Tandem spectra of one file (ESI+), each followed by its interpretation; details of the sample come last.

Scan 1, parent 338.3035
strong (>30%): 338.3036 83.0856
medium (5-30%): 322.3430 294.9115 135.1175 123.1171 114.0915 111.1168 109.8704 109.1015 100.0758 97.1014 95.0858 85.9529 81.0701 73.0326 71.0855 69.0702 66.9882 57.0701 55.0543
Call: Ion formula C19H41NNaO2+; adduct and structure open. This ion alone may not settle the call. Estimated probability 0.98. Eluted at 5.7 min. Collision energy 30.
Peak assignments: 55.0543 C4H7+; 57.0701 C4H9+; 69.0702 C5H9+; 71.0855 C5H11+; 81.0701 C6H9+; 83.0856 C6H11+; 95.0858 C7H11+; 97.1014 C7H13+; 100.0758 C5H10NO+; 109.1015 C8H13+; 111.1168 C8H15+; 114.0915 C6H12NO+; 123.1171 C9H15+; 135.1175 C10H15+; 338.3036 C19H41NNaO2+ precursor

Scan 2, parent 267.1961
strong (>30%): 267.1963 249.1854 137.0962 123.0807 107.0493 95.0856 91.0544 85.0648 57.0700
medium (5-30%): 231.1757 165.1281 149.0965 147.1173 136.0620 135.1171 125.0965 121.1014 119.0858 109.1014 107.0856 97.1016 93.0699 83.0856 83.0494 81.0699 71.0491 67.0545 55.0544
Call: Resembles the [M+H-2H2O]+ spectrum of FA 18:2;O3 (m/z 293.2111); the precursor differs by -C2H2. That gives C16H27O3+. The scaffold is a hypothesis. Eluted at 5.7 min. Collision energy 30.
Peak assignments: 55.0544 C4H7+; 57.0700 C4H9+; 67.0545 C5H7+; 71.0491 C4H7O+; 81.0699 C6H9+; 83.0494 C5H7O+; 83.0856 C6H11+; 91.0544 C7H7+; 93.0699 C7H9+; 95.0856 C7H11+; 97.1016 C7H13+; 107.0493 C7H7O+; 107.0856 C8H11+; 109.1014 C8H13+; 119.0858 C9H11+; 121.1014 C9H13+; 123.0807 C8H11O+; 125.0965 C8H13O+; 135.1171 C10H15+; 137.0962 C9H13O+; 147.1173 C11H15+; 149.0965 C10H13O+; 231.1757 C16H23O+ loss of 2 H2O; 249.1854 C16H25O2+ loss of H2O; 267.1963 C16H27O3+ precursor

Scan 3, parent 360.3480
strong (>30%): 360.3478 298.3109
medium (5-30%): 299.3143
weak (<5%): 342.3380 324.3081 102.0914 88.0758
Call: Ion C21H46NO3+, likely [M+H]+ of C21H45NO3; structure open. Estimated probability 0.88. Eluted at 5.7 min. Collision energy 30.
Peak assignments: 88.0758 C4H10NO+; 102.0914 C5H12NO+; 298.3109 C19H40NO+ loss of C2H6O2; 342.3380 C21H44NO2+ loss of H2O; 360.3478 C21H46NO3+ precursor
Candidates for C21H45NO3 [M+H]+, with the chance of each: CCCCCCCCCCCCCCCN(CCO)CCOCCO (in silico), p=0.21; other, p=0.79

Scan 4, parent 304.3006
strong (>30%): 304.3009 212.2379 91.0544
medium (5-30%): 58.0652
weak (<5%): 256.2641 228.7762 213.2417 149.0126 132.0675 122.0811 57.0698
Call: [M]+ of C21H38N: Benzododecinium, CCCCCCCCCCCC[N+](C)(C)Cc1ccccc1, or an isomer much like it. Estimated probability 0.95. Eluted at 5.7 min. Collision energy 30.
Peak assignments: 57.0698 C4H9+; 58.0652 C3H8N+; 91.0544 C7H7+; 212.2379 C14H30N+ loss of C7H8; 304.3009 C21H38N+ precursor
Candidates for C21H38N [M]+, with the chance of each: Benzododecinium, CCCCCCCCCCCC[N+](C)(C)Cc1ccccc1, p=0.95; other, p=0.05

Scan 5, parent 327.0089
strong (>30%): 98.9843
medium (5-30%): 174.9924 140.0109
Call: Ion formula C9H19Cl3O4P+; adduct and structure open. Estimated probability 0.98. Eluted at 5.7 min. Collision energy 30.
Candidates for C9H18Cl3O4P [M+H]+, with the chance of each: Tris(1-chloro-2-propyl)phosphate, CC(CCl)OP(=O)(OC(C)CCl)OC(C)CCl, p=0.28; bis(1-chloropropan-2-yl) 2-chloropropyl phosphate, CC(Cl)COP(=O)(OC(C)CCl)OC(C)CCl, p=0.05; Tris(2-chloropropyl) phosphate, CC(Cl)COP(=O)(OCC(C)Cl)OCC(C)Cl, p=0.04; other, p=0.63

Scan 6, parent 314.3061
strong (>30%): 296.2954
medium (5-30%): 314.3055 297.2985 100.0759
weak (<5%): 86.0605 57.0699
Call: Ion C19H40NO2+, likely [M+H]+ of C19H39NO2; structure open. Estimated probability 0.90. Eluted at 5.8 min. Collision energy 30.
Peak assignments: 86.0605 C4H8NO+; 100.0759 C5H10NO+; 296.2954 C19H38NO+ loss of H2O; 314.3055 C19H40NO2+ precursor

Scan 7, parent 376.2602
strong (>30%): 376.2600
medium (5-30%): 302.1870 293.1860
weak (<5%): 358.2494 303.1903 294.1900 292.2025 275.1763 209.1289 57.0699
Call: Ion formula C21H34N3O3+; adduct and structure open. Class: Benzene and substituted derivatives. Estimated probability 0.93. Eluted at 5.8 min. Collision energy 30.
Peak assignments: 57.0699 C4H9+; 209.1289 C11H17N2O2+; 275.1763 C16H23N2O2+; 292.2025 C16H26N3O2+ loss of C5H8O; 293.1860 C16H25N2O3+ loss of C5H9N; 302.1870 C17H24N3O2+ loss of C4H10O; 358.2494 C21H32N3O2+ loss of H2O; 376.2600 C21H34N3O3+ precursor

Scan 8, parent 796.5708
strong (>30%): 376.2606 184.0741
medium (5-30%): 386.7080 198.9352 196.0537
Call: Unknown. Eluted at 5.8 min. Collision energy 30.

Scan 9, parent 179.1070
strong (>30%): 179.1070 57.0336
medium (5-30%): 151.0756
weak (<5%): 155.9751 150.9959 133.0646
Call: Ion C11H15O2+, likely [M+H]+ of C11H14O2; structure open. Estimated probability 0.96. Eluted at 5.8 min. Collision energy 30.
Peak assignments: 57.0336 C3H5O+; 151.0756 C9H11O2+ loss of C2H4; 179.1070 C11H15O2+ precursor
Candidates for C11H14O2 [M+H]+, with the chance of each: 1-(4-ethoxyphenyl)propan-1-one, CCOc1ccc(C(=O)CC)cc1, p=0.19; 5-phenylvaleric acid, O=C(O)CCCCc1ccccc1, p=0.05; other, p=0.76

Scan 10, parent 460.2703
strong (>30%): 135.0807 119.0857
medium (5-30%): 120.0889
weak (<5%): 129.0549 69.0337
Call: Formula only (level 4): ion C26H38NO6+; adduct uncertain. Eluted at 5.8 min. Collision energy 30.
Peak assignments: 119.0857 C9H11+; 129.0549 C6H9O3+; 135.0807 C9H11O+

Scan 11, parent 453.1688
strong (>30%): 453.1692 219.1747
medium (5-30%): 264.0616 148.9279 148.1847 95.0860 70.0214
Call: Ion formula C24H30KO6+; adduct and structure open. This ion alone may not settle the call. Estimated probability 0.93. Eluted at 5.8 min. Collision energy 30.
Peak assignments: 95.0860 C7H11+; 219.1747 C15H23O+; 453.1692 C24H30KO6+ precursor

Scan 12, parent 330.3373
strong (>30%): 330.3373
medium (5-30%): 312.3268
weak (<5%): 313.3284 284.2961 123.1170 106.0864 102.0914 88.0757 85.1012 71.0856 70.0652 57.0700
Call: Ion formula C20H44NO2+; adduct and structure open. Possibly formed in the source. Estimated probability 1.00. Eluted at 5.9 min. Collision energy 30.
Peak assignments: 57.0700 C4H9+; 71.0856 C5H11+; 85.1012 C6H13+; 123.1170 C9H15+; 284.2961 C18H38NO+ loss of C2H6O; 312.3268 C20H42NO+ loss of H2O; 330.3373 C20H44NO2+ precursor

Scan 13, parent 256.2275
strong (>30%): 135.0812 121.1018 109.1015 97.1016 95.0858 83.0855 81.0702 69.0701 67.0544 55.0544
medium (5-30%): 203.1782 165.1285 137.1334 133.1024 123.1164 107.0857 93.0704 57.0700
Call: Ion C15H30NO2+, likely [M+NH4]+ of C15H26O2; structure open. Estimated probability 0.85. Eluted at 5.9 min. Collision energy 30.
Peak assignments: 55.0544 C4H7+; 57.0700 C4H9+; 67.0544 C5H7+; 69.0701 C5H9+; 81.0702 C6H9+; 83.0855 C6H11+; 93.0704 C7H9+; 95.0858 C7H11+; 97.1016 C7H13+; 107.0857 C8H11+; 109.1015 C8H13+; 121.1018 C9H13+; 123.1164 C9H15+; 135.0812 C9H11O+; 137.1334 C10H17+

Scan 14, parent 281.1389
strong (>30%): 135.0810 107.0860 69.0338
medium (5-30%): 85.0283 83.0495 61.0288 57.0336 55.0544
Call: Ion formula C15H21O5+; adduct and structure open. Estimated probability 1.00. Eluted at 5.9 min. Collision energy 30.
Peak assignments: 55.0544 C4H7+; 57.0336 C3H5O+; 61.0288 C2H5O2+; 69.0338 C4H5O+; 83.0495 C5H7O+; 85.0283 C4H5O2+; 107.0860 C8H11+; 135.0810 C9H11O+
Candidates for C15H22O6 [M+H-H2O]+, with the chance of each: Cc1ccc(C2OC(CO)C(O)C(C(O)CO)O2)cc1C, p=0.27; Cc1ccc(C2OCC(O)C(C(O)C(O)CO)O2)cc1C, p=0.09; Cc1ccc(C2OCC(O)C(C(O)C(O)CO)O2)c(C)c1, p=0.07; other, p=0.57

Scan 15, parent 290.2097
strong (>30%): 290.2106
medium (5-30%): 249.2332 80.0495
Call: Ion formula C16H29NNaO2+; adduct and structure open. This ion alone may not settle the call. Estimated probability 0.96. Eluted at 5.9 min. Collision energy 30.
Peak assignments: 80.0495 C5H6N+; 290.2106 C16H29NNaO2+ precursor

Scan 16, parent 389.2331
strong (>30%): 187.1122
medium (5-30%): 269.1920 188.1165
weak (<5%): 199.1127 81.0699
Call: Ion C23H33O5+, likely [M+H]+ of C23H32O5; structure open. Estimated probability 0.98. Eluted at 6.0 min. Collision energy 30.
Peak assignments: 187.1122 C13H15O+; 199.1127 C14H15O+
Candidates for C23H32O5 [M+H]+, with the chance of each: CC(C)c1ccc2c(c1)C(=O)CC1C(C)(C(=O)OCC(O)CO)CCCC21C (in silico), p=0.06; CC(C)c1ccc2c(c1)C(=O)CC1C(C)(C(=O)OC(CO)CO)CCCC21C (in silico), p=0.04; other, p=0.90

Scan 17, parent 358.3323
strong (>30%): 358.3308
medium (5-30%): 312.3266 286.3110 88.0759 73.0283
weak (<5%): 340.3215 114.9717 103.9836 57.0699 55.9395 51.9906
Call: Ion formula C21H44NO3+; adduct and structure open. Estimated probability 0.95. Eluted at 6.0 min. Collision energy 30.
Peak assignments: 57.0699 C4H9+; 73.0283 C3H5O2+; 88.0759 C4H10NO+; 286.3110 C18H40NO+ loss of C3H4O2; 312.3266 C20H42NO+ loss of CH2O2; 340.3215 C21H42NO2+ loss of H2O; 358.3308 C21H44NO3+ precursor

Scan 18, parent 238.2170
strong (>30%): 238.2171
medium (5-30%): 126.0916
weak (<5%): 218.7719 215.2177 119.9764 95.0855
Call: Ion formula C15H28NO+; adduct and structure open. Estimated probability 0.99. Eluted at 6.0 min. Collision energy 30.
Peak assignments: 95.0855 C7H11+; 126.0916 C7H12NO+; 238.2171 C15H28NO+ precursor

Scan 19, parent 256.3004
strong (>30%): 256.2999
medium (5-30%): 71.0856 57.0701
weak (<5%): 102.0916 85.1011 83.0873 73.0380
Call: Ion formula C17H38N+; adduct and structure open. Estimated probability 1.00. Eluted at 6.0 min. Collision energy 30.
Peak assignments: 57.0701 C4H9+; 71.0856 C5H11+; 85.1011 C6H13+; 256.2999 C17H38N+ precursor

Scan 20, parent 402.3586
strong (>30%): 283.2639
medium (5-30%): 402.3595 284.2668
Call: Ion formula C23H48NO4+; adduct and structure open. Estimated probability 0.93. Eluted at 6.0 min. Collision energy 30.
Peak assignments: 283.2639 C18H35O2+; 402.3595 C23H48NO4+ precursor

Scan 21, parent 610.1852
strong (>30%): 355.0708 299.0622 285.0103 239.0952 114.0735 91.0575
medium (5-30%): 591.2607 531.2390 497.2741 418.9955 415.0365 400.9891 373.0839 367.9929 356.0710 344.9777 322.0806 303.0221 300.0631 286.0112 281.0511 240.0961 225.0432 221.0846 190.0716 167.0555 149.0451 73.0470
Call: Unknown. Eluted at 6.1 min. Collision energy 30.

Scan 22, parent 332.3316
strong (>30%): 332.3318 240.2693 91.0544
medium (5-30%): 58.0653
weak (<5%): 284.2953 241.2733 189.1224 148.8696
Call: [M]+ of C23H42N: Benzyl-dimethyl-tetradecylammonium, CCCCCCCCCCCCCC[N+](C)(C)Cc1ccccc1, or an isomer much like it. Estimated probability 0.96. Eluted at 6.1 min. Collision energy 30.
Peak assignments: 58.0653 C3H8N+; 91.0544 C7H7+; 240.2693 C16H34N+ loss of C7H8; 332.3318 C23H42N+ precursor
Candidates for C23H42N [M]+, with the chance of each: Benzyl-dimethyl-tetradecylammonium, CCCCCCCCCCCCCC[N+](C)(C)Cc1ccccc1, p=0.96; other, p=0.04

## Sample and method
Organism: Chryseobacterium timonianum
Acquired on: Thermo Orbitrap Exploris 120
Strain: isolate G5
Group: psychrophile
Material: sterilized milk culture
Method: positive ion mode
Treatment: psychrophilic isolate inoculated, 6.5 C for 10 days
Sample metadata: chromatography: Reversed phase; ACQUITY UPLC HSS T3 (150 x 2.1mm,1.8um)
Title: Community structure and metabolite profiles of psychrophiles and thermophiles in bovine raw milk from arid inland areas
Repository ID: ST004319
